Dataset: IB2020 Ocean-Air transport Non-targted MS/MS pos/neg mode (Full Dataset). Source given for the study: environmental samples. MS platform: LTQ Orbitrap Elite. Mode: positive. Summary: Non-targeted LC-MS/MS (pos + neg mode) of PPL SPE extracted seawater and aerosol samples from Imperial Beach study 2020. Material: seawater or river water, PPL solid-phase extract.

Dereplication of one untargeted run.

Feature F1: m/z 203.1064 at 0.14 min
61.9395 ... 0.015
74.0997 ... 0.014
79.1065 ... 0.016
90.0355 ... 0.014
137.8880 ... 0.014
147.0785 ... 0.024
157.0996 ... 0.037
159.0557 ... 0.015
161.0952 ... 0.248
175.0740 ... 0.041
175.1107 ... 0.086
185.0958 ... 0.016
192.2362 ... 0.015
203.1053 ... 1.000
Main product ions: 175.1107 C12H15O+, 175.0740 C11H11O2+, 161.0952 C11H13O+. Ion formula C13H15O2+; adduct and structure open.

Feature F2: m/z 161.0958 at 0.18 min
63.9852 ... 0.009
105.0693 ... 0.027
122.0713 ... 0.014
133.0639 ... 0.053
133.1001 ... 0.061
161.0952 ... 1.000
Fragments: 133.1001 C10H13+, 133.0639 C9H9O+, 105.0693 C8H9+. Ion C11H13O+, likely [M+H]+ of C11H12O; structure open.

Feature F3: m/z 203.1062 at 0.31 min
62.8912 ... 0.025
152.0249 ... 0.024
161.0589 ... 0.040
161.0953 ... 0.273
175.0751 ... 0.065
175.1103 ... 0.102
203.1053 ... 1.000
Fragments: 175.1103 C12H15O+, 161.0953 C11H13O+. Ion formula C13H15O2+; adduct and structure open.

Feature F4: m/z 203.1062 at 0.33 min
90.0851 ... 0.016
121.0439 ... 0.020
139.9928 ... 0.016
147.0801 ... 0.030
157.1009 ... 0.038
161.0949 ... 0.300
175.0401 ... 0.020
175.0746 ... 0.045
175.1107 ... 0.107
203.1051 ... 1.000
Fragments: 175.1107 C12H15O+, 175.0746 C11H11O2+, 161.0949 C11H13O+, 157.1009 C12H13+. Ion formula C13H15O2+; adduct and structure open.

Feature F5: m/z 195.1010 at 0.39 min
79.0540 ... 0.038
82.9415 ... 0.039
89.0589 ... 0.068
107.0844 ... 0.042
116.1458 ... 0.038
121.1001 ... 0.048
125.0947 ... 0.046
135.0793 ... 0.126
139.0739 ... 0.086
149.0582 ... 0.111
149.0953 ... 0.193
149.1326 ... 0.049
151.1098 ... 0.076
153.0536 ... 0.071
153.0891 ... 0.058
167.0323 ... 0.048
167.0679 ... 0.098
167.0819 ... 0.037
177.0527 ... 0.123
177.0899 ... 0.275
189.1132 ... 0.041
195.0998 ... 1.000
Main product ions: 177.0899 C11H13O2+, 151.1098 C10H15O+, 149.0953 C10H13O+, 149.0582 C9H9O2+, 139.0739 C8H11O2+, 135.0793 C9H11O+. Ion C11H15O3+, likely [M+H]+ of C11H14O3; structure open.
